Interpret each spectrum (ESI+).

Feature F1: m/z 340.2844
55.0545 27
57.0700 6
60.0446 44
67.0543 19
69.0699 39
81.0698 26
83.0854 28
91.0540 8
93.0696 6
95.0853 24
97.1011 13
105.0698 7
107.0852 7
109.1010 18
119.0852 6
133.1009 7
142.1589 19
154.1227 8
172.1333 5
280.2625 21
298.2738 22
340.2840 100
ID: Composition C20H38NO3+; not identified further. (p = 0.99). Collision energy 27.5.
Peaks: 55.0545 C4H7+; 57.0700 C4H9+; 60.0446 C2H6NO+; 67.0543 C5H7+; 69.0699 C5H9+; 81.0698 C6H9+; 83.0854 C6H11+; 91.0540 C7H7+; 93.0696 C7H9+; 95.0853 C7H11+; 97.1011 C7H13+; 105.0698 C8H9+; 107.0852 C8H11+; 109.1010 C8H13+; 119.0852 C9H11+; 133.1009 C10H13+; 142.1589 C9H20N+; 154.1227 C9H16NO+; 172.1333 C9H18NO2+; 280.2625 C18H34NO+; 298.2738 C18H36NO2+; 340.2840 precursor

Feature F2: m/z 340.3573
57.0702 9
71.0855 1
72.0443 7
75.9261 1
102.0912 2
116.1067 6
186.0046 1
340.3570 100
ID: C22H46NO+; most likely C22H45NO as [M+H]+. No structure assigned. (p = 0.99). Collision energy 27.5.
Candidates for C22H45NO [M+H]+, with the chance of each: N,N-dimethylicosanamide, CCCCCCCCCCCCCCCCCCCC(=O)N(C)C, p=0.47; other, p=0.53
Peaks: 57.0702 C4H9+; 71.0855 C5H11+; 72.0443 C3H6NO+; 102.0912 C5H12NO+; 116.1067 C6H14NO+; 340.3570 precursor

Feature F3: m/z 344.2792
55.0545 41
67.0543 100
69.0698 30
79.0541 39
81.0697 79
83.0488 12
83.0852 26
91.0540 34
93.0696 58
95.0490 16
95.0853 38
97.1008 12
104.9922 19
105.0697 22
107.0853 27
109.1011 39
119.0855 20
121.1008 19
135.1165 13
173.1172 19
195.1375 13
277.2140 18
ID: C19H38NO4+; most likely C19H34O4 as [M+NH4]+. No structure assigned. (p = 0.96). Collision energy 27.5.
Peaks: 55.0545 C4H7+; 67.0543 C5H7+; 69.0698 C5H9+; 79.0541 C6H7+; 81.0697 C6H9+; 83.0488 C5H7O+; 83.0852 C6H11+; 91.0540 C7H7+; 93.0696 C7H9+; 95.0490 C6H7O+; 95.0853 C7H11+; 97.1008 C7H13+; 105.0697 C8H9+; 107.0853 C8H11+; 109.1011 C8H13+; 119.0855 C9H11+; 121.1008 C9H13+; 135.1165 C10H15+; 173.1172 C9H17O3+

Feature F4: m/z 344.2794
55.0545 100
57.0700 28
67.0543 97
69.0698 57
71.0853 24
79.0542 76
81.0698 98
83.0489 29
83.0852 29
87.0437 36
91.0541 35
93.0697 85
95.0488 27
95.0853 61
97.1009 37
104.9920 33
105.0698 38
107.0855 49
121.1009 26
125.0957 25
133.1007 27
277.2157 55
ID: Composition C19H38NO4+; not identified further. (p = 1.00). Collision energy 27.5.
Peaks: 55.0545 C4H7+; 57.0700 C4H9+; 67.0543 C5H7+; 69.0698 C5H9+; 71.0853 C5H11+; 79.0542 C6H7+; 81.0698 C6H9+; 83.0489 C5H7O+; 83.0852 C6H11+; 87.0437 C4H7O2+; 91.0541 C7H7+; 93.0697 C7H9+; 95.0488 C6H7O+; 95.0853 C7H11+; 97.1009 C7H13+; 105.0698 C8H9+; 107.0855 C8H11+; 121.1009 C9H13+; 125.0957 C8H13O+; 133.1007 C10H13+; 277.2157 C18H29O2+

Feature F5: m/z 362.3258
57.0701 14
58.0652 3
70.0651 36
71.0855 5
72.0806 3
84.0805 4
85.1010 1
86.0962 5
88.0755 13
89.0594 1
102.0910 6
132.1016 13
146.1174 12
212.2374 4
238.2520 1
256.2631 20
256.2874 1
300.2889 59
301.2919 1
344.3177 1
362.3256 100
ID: Composition C20H44NO4+; not identified further. Likely class: Organonitrogen compounds. (p = 1.00). Collision energy 27.5.
Peaks: 57.0701 C4H9+; 58.0652 C3H8N+; 70.0651 C4H8N+; 71.0855 C5H11+; 72.0806 C4H10N+; 84.0805 C5H10N+; 86.0962 C5H12N+; 88.0755 C4H10NO+; 102.0910 C5H12NO+; 132.1016 C6H14NO2+; 146.1174 C7H16NO2+; 212.2374 C14H30N+; 256.2631 C16H34NO+; 300.2889 C18H38NO2+; 362.3256 precursor

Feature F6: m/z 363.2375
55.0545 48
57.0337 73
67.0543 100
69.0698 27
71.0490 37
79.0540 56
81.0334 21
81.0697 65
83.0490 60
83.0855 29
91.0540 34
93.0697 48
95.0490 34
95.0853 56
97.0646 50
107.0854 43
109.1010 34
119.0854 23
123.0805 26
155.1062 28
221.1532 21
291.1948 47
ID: C18H35O7+; most likely C18H34O7 as [M+H]+. No structure assigned. (p = 0.95). Collision energy 27.5.
Peaks: 55.0545 C4H7+; 57.0337 C3H5O+; 67.0543 C5H7+; 69.0698 C5H9+; 71.0490 C4H7O+; 79.0540 C6H7+; 81.0334 C5H5O+; 81.0697 C6H9+; 83.0490 C5H7O+; 83.0855 C6H11+; 91.0540 C7H7+; 93.0697 C7H9+; 95.0490 C6H7O+; 95.0853 C7H11+; 97.0646 C6H9O+; 107.0854 C8H11+; 109.1010 C8H13+; 119.0854 C9H11+; 123.0805 C8H11O+; 155.1062 C9H15O2+; 291.1948 C18H27O3+

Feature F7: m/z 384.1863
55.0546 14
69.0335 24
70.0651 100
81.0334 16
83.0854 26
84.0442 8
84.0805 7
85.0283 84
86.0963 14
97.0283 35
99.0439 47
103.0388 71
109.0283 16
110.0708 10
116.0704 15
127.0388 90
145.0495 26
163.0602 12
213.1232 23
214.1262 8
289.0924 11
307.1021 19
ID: Composition C15H30NO10+; not identified further. Likely class: Saccharolipids. (p = 1.00). Collision energy 27.5.
Peaks: 55.0546 C4H7+; 69.0335 C4H5O+; 81.0334 C5H5O+; 83.0854 C6H11+; 85.0283 C4H5O2+; 97.0283 C5H5O2+; 99.0439 C5H7O2+; 103.0388 C4H7O3+; 109.0283 C6H5O2+; 127.0388 C6H7O3+; 145.0495 C6H9O4+; 163.0602 C6H11O5+; 289.0924 C12H17O8+; 307.1021 C12H19O9+

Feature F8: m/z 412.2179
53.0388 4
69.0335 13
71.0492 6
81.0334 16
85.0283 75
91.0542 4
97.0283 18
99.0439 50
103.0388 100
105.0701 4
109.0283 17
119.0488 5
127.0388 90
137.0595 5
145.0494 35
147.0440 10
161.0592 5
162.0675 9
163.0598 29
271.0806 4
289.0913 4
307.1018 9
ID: C17H34NO10+; most likely C17H30O10 as [M+NH4]+. No structure assigned. Likely class: Saccharolipids. (p = 0.98). Collision energy 27.5.
Candidates for C17H30O10 [M+NH4]+, with the chance of each: CCCC(C)OC1OC(COC(=O)CC(C)(O)CC(=O)O)C(O)C(O)C1O, p=0.24; CC(C)CCOC1OC(COC(=O)CC(C)(O)CC(=O)O)C(O)C(O)C1O (in silico), p=0.03; other, p=0.73
Peaks: 69.0335 C4H5O+; 71.0492 C4H7O+; 81.0334 C5H5O+; 85.0283 C4H5O2+; 91.0542 C7H7+; 97.0283 C5H5O2+; 99.0439 C5H7O2+; 103.0388 C4H7O3+; 105.0701 C8H9+; 109.0283 C6H5O2+; 119.0488 C8H7O+; 127.0388 C6H7O3+; 137.0595 C8H9O2+; 145.0494 C6H9O4+; 147.0440 C9H7O2+; 161.0592 C10H9O2+; 163.0598 C6H11O5+

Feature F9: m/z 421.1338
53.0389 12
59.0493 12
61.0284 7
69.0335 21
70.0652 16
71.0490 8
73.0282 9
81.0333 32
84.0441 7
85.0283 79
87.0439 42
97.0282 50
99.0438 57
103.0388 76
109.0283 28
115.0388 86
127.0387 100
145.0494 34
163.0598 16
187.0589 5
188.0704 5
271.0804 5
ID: Formula only (level 4): ion C17H25O12+; adduct uncertain. Collision energy 27.5.
Peaks: 53.0389 C4H5+; 59.0493 C3H7O+; 61.0284 C2H5O2+; 69.0335 C4H5O+; 71.0490 C4H7O+; 73.0282 C3H5O2+; 81.0333 C5H5O+; 85.0283 C4H5O2+; 87.0439 C4H7O2+; 97.0282 C5H5O2+; 99.0438 C5H7O2+; 103.0388 C4H7O3+; 109.0283 C6H5O2+; 115.0388 C5H7O3+; 127.0387 C6H7O3+; 145.0494 C6H9O4+; 163.0598 C6H11O5+; 187.0589 C8H11O5+; 271.0804 C12H15O7+

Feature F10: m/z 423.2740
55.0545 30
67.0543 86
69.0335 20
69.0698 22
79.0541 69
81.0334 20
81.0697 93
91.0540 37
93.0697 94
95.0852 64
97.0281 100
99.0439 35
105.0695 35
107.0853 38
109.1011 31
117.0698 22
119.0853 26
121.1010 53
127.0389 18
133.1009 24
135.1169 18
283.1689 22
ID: Composition C24H39O6+; not identified further. (p = 0.98). Collision energy 27.5.
Peaks: 55.0545 C4H7+; 67.0543 C5H7+; 69.0335 C4H5O+; 69.0698 C5H9+; 79.0541 C6H7+; 81.0334 C5H5O+; 81.0697 C6H9+; 91.0540 C7H7+; 93.0697 C7H9+; 95.0852 C7H11+; 97.0281 C5H5O2+; 99.0439 C5H7O2+; 105.0695 C8H9+; 107.0853 C8H11+; 109.1011 C8H13+; 117.0698 C9H9+; 119.0853 C9H11+; 121.1010 C9H13+; 127.0389 C6H7O3+; 133.1009 C10H13+; 135.1169 C10H15+

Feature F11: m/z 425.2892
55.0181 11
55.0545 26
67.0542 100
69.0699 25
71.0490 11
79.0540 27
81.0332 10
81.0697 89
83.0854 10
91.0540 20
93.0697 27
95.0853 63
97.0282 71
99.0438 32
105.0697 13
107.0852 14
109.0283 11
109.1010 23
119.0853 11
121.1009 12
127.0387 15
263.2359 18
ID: Composition C24H41O6+; not identified further. (p = 1.00). Collision energy 27.5.
Peaks: 55.0181 C3H3O+; 55.0545 C4H7+; 67.0542 C5H7+; 69.0699 C5H9+; 71.0490 C4H7O+; 79.0540 C6H7+; 81.0332 C5H5O+; 81.0697 C6H9+; 83.0854 C6H11+; 91.0540 C7H7+; 93.0697 C7H9+; 95.0853 C7H11+; 97.0282 C5H5O2+; 99.0438 C5H7O2+; 105.0697 C8H9+; 107.0852 C8H11+; 109.0283 C6H5O2+; 109.1010 C8H13+; 119.0853 C9H11+; 121.1009 C9H13+; 127.0387 C6H7O3+; 263.2359 C18H31O+

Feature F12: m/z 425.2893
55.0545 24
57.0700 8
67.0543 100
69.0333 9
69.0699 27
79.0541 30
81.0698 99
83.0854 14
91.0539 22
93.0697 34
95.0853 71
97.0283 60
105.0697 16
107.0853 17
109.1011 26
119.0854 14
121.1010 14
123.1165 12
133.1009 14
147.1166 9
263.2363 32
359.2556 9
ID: Composition C24H41O6+; not identified further. (p = 1.00). Collision energy 27.5.
Peaks: 55.0545 C4H7+; 57.0700 C4H9+; 67.0543 C5H7+; 69.0333 C4H5O+; 69.0699 C5H9+; 79.0541 C6H7+; 81.0698 C6H9+; 83.0854 C6H11+; 91.0539 C7H7+; 93.0697 C7H9+; 95.0853 C7H11+; 97.0283 C5H5O2+; 105.0697 C8H9+; 107.0853 C8H11+; 109.1011 C8H13+; 119.0854 C9H11+; 121.1010 C9H13+; 123.1165 C9H15+; 133.1009 C10H13+; 147.1166 C11H15+; 263.2363 C18H31O+

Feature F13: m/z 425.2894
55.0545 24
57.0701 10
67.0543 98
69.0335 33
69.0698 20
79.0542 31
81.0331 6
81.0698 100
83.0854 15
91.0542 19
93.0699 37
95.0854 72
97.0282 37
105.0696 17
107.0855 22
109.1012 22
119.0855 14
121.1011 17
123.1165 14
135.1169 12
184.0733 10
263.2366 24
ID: Composition C24H41O6+; not identified further. (p = 1.00). Collision energy 27.5.
Peaks: 55.0545 C4H7+; 57.0701 C4H9+; 67.0543 C5H7+; 69.0335 C4H5O+; 69.0698 C5H9+; 79.0542 C6H7+; 81.0331 C5H5O+; 81.0698 C6H9+; 83.0854 C6H11+; 91.0542 C7H7+; 93.0699 C7H9+; 95.0854 C7H11+; 97.0282 C5H5O2+; 105.0696 C8H9+; 107.0855 C8H11+; 109.1012 C8H13+; 119.0855 C9H11+; 121.1011 C9H13+; 123.1165 C9H15+; 135.1169 C10H15+; 184.0733 C9H12O4+•; 263.2366 C18H31O+

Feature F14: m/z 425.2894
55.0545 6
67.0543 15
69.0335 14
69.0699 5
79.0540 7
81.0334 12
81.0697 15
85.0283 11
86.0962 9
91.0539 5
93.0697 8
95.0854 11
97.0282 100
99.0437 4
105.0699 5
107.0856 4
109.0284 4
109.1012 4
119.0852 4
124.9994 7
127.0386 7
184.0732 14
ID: Composition C24H41O6+; not identified further. (p = 1.00). Collision energy 27.5.
Peaks: 55.0545 C4H7+; 67.0543 C5H7+; 69.0335 C4H5O+; 69.0699 C5H9+; 79.0540 C6H7+; 81.0334 C5H5O+; 81.0697 C6H9+; 85.0283 C4H5O2+; 91.0539 C7H7+; 93.0697 C7H9+; 95.0854 C7H11+; 97.0282 C5H5O2+; 105.0699 C8H9+; 107.0856 C8H11+; 127.0386 C6H7O3+; 184.0732 C9H12O4+•

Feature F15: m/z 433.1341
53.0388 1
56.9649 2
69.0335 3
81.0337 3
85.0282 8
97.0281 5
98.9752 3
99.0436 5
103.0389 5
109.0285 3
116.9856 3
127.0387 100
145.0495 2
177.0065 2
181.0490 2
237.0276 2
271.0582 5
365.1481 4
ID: C18H25O12+; most likely C18H24O12 as [M+H]+. No structure assigned. Likely class: Saccharolipids. (p = 0.96). Collision energy 27.5.
Candidates for C18H24O12 [M+H]+, with the chance of each: Licoagroside B, Cc1occc(=O)c1OC1OC(COC(=O)CC(C)(O)CC(=O)O)C(O)C(O)C1O, p=0.30; other, p=0.70
Peaks: 85.0282 C4H5O2+; 97.0281 C5H5O2+; 99.0436 C5H7O2+; 103.0389 C4H7O3+; 127.0387 C6H7O3+

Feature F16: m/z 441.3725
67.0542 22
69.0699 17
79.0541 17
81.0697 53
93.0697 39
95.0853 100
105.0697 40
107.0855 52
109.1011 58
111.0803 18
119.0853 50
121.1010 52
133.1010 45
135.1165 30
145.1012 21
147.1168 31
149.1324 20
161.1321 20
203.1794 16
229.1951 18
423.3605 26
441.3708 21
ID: Composition C30H49O2+; not identified further. Likely class: Prenol lipids. (p = 1.00). Collision energy 27.5.
Candidates for C30H48O2 [M+H]+, with the chance of each: allobetulone, CC1(C)CCC23CCC4(C)C(CCC5C6(C)CCC(=O)C(C)(C)C6CCC54C)C2C1OC3, p=0.08; Betulinaldehyde, C=C(C)C1CCC2(C=O)CCC3(C)C(CCC4C5(C)CCC(O)C(C)(C)C5CCC43C)C12, p=0.04; CC1(C)CCC23CCC4(C)C(CCC5C6(C)C(=O)CCC(C)(C)C6CCC54C)C2C1OC3, p=0.04; C=C(C=O)C1CCC2(C)CCC3(C)C(CCC4C5(C)CCC(O)C(C)(C)C5CCC43C)C12, p=0.03; other, p=0.81
Peaks: 67.0542 C5H7+; 69.0699 C5H9+; 79.0541 C6H7+; 81.0697 C6H9+; 93.0697 C7H9+; 95.0853 C7H11+; 105.0697 C8H9+; 107.0855 C8H11+; 109.1011 C8H13+; 111.0803 C7H11O+; 119.0853 C9H11+; 121.1010 C9H13+; 133.1010 C10H13+; 135.1165 C10H15+; 145.1012 C11H13+; 147.1168 C11H15+; 149.1324 C11H17+; 161.1321 C12H17+; 203.1794 C15H23+; 229.1951 C17H25+; 423.3605 C30H47O+; 441.3708 precursor

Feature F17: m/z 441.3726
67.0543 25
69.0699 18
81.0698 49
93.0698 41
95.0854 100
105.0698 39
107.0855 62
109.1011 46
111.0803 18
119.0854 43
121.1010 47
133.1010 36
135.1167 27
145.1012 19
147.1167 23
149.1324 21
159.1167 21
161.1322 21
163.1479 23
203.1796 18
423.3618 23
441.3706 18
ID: Composition C30H49O2+; not identified further. Likely class: Prenol lipids. (p = 1.00). Collision energy 27.5.
Candidates for C30H48O2 [M+H]+, with the chance of each: allobetulone, CC1(C)CCC23CCC4(C)C(CCC5C6(C)CCC(=O)C(C)(C)C6CCC54C)C2C1OC3, p=0.08; Betulinaldehyde, C=C(C)C1CCC2(C=O)CCC3(C)C(CCC4C5(C)CCC(O)C(C)(C)C5CCC43C)C12, p=0.04; CC1(C)CCC23CCC4(C)C(CCC5C6(C)C(=O)CCC(C)(C)C6CCC54C)C2C1OC3, p=0.04; C=C(C=O)C1CCC2(C)CCC3(C)C(CCC4C5(C)CCC(O)C(C)(C)C5CCC43C)C12, p=0.03; other, p=0.81
Peaks: 67.0543 C5H7+; 69.0699 C5H9+; 81.0698 C6H9+; 93.0698 C7H9+; 95.0854 C7H11+; 105.0698 C8H9+; 107.0855 C8H11+; 109.1011 C8H13+; 111.0803 C7H11O+; 119.0854 C9H11+; 121.1010 C9H13+; 133.1010 C10H13+; 135.1167 C10H15+; 145.1012 C11H13+; 147.1167 C11H15+; 149.1324 C11H17+; 159.1167 C12H15+; 161.1322 C12H17+; 163.1479 C12H19+; 203.1796 C15H23+; 423.3618 C30H47O+; 441.3706 precursor

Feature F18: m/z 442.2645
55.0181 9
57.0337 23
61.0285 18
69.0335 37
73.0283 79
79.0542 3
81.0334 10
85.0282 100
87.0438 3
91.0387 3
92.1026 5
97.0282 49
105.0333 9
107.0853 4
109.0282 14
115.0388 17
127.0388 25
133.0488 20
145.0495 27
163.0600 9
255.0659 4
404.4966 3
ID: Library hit: 2-octoxy-6-[[(2S,3R,4S,5R)-3,4,5-trihydroxyoxan-2-yl]oxymethyl]oxane-3,4,5-triol; C19H36O10; [M+NH4]+; CCCCCCCCOC1OC(COC2OCC(O)C(O)C2O)C(O)C(O)C1O. A positional isomer or stereoisomer could give the same spectrum. Collision energy 27.5.
Peaks: 55.0181 C3H3O+; 57.0337 C3H5O+; 61.0285 C2H5O2+; 69.0335 C4H5O+; 73.0283 C3H5O2+; 81.0334 C5H5O+; 85.0282 C4H5O2+; 87.0438 C4H7O2+; 91.0387 C3H7O3+; 97.0282 C5H5O2+; 109.0282 C6H5O2+; 115.0388 C5H7O3+; 127.0388 C6H7O3+; 133.0488 C5H9O4+; 145.0495 C6H9O4+; 163.0600 C6H11O5+

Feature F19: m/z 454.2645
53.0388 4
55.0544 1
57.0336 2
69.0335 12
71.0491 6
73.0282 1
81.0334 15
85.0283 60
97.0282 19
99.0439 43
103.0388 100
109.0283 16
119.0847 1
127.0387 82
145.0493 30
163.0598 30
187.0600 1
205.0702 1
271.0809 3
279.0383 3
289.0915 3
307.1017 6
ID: C20H40NO10+; most likely C20H36O10 as [M+NH4]+. No structure assigned. Likely class: Saccharolipids. (p = 0.99). Collision energy 27.5.
Candidates for C20H36O10 [M+NH4]+, with the chance of each: CCCCCC(CC)OC1OC(COC(=O)CC(C)(O)CC(=O)O)C(O)C(O)C1O, p=0.16; CCCCCCCCOC1OC(COC(=O)CC(C)(O)CC(=O)O)C(O)C(O)C1O (in silico), p=0.03; other, p=0.81
Peaks: 53.0388 C4H5+; 69.0335 C4H5O+; 71.0491 C4H7O+; 81.0334 C5H5O+; 85.0283 C4H5O2+; 97.0282 C5H5O2+; 99.0439 C5H7O2+; 103.0388 C4H7O3+; 109.0283 C6H5O2+; 127.0387 C6H7O3+; 145.0493 C6H9O4+; 163.0598 C6H11O5+

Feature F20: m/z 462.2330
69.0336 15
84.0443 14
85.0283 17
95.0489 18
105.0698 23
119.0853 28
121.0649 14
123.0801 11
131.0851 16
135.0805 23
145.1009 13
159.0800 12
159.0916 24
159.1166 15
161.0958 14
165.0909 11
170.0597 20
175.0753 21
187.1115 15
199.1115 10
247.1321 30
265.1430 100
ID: Composition C21H36NO10+; not identified further. (p = 0.99). Collision energy 27.5.
Peaks: 69.0336 C4H5O+; 85.0283 C4H5O2+; 95.0489 C6H7O+; 105.0698 C8H9+; 119.0853 C9H11+; 121.0649 C8H9O+; 123.0801 C8H11O+; 131.0851 C10H11+; 135.0805 C9H11O+; 145.1009 C11H13+; 159.0800 C11H11O+; 159.1166 C12H15+; 161.0958 C11H13O+; 165.0909 C10H13O2+; 170.0597 C11H8NO+; 175.0753 C11H11O2+; 187.1115 C13H15O+; 199.1115 C14H15O+; 247.1321 C15H19O3+; 265.1430 C15H21O4+

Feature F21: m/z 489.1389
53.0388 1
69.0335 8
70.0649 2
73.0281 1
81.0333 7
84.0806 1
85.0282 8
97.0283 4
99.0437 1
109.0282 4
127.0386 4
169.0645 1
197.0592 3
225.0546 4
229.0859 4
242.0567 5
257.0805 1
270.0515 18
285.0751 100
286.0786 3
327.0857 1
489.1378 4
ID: C24H25O11+; most likely C24H24O11 as [M+H]+. No structure assigned. Likely class: Isoflavonoids. (p = 0.96). Collision energy 27.5.
Peaks: 69.0335 C4H5O+; 81.0333 C5H5O+; 85.0282 C4H5O2+; 270.0515 C15H10O5+•; 285.0751 C16H13O5+; 489.1378 precursor

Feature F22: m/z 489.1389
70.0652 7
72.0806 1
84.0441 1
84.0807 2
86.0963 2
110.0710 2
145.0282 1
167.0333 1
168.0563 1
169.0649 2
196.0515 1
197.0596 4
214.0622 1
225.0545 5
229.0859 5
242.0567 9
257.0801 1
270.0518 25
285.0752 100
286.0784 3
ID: C24H25O11+; most likely C24H24O11 as [M+H]+. No structure assigned. Likely class: Isoflavonoids. (p = 0.98). Collision energy 27.5.
Peaks: 197.0596 C13H9O2+; 225.0545 C14H9O3+; 229.0859 C14H13O3+; 270.0518 C15H10O5+•; 285.0752 C16H13O5+

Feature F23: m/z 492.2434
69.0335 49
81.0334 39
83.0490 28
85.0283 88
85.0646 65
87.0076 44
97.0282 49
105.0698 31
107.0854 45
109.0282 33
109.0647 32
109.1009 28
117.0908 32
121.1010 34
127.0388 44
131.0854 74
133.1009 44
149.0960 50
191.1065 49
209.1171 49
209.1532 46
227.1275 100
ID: C22H38NO11+; most likely C22H34O11 as [M+NH4]+. No structure assigned. (p = 0.97). Collision energy 27.5.
Peaks: 69.0335 C4H5O+; 81.0334 C5H5O+; 83.0490 C5H7O+; 85.0283 C4H5O2+; 85.0646 C5H9O+; 87.0076 C3H3O3+; 97.0282 C5H5O2+; 105.0698 C8H9+; 107.0854 C8H11+; 109.0282 C6H5O2+; 109.0647 C7H9O+; 109.1009 C8H13+; 117.0908 C6H13O2+; 121.1010 C9H13+; 127.0388 C6H7O3+; 131.0854 C10H11+; 133.1009 C10H13+; 149.0960 C10H13O+; 191.1065 C12H15O2+; 209.1171 C12H17O3+; 209.1532 C13H21O2+; 227.1275 C12H19O4+

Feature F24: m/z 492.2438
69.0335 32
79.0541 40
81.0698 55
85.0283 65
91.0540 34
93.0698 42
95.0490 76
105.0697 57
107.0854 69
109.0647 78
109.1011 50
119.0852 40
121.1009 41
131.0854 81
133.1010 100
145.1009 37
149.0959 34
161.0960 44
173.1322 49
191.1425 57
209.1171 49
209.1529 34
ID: Composition C22H38NO11+; not identified further. (p = 1.00). Collision energy 27.5.
Peaks: 69.0335 C4H5O+; 79.0541 C6H7+; 81.0698 C6H9+; 85.0283 C4H5O2+; 91.0540 C7H7+; 93.0698 C7H9+; 95.0490 C6H7O+; 105.0697 C8H9+; 107.0854 C8H11+; 109.0647 C7H9O+; 109.1011 C8H13+; 119.0852 C9H11+; 121.1009 C9H13+; 131.0854 C10H11+; 133.1010 C10H13+; 145.1009 C11H13+; 149.0959 C10H13O+; 161.0960 C11H13O+; 173.1322 C13H17+; 191.1425 C13H19O+; 209.1171 C12H17O3+; 209.1529 C13H21O2+

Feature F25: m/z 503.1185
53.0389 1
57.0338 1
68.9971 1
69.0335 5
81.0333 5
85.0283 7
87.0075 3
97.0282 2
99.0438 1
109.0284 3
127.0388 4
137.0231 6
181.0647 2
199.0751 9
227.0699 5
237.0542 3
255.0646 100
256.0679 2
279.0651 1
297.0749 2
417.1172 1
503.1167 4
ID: Level 2: Malonyldaidzin | C24H22O12 | [M+H]+ | O=C(O)CC(=O)OCC1OC(Oc2ccc3c(=O)c(-c4ccc(O)cc4)coc3c2)C(O)C(O)C1O Regioisomers cannot be ruled out by MS2. Belongs to Isoflavonoids. Collision energy 27.5.
Peaks: 137.0231 C7H5O3+; 181.0647 C13H9O+; 199.0751 C13H11O2+; 227.0699 C14H11O3+; 237.0542 C15H9O3+; 255.0646 C15H11O4+; 503.1167 precursor

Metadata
Study organism: Glycine max
MS platform: Q Exactive
Dataset: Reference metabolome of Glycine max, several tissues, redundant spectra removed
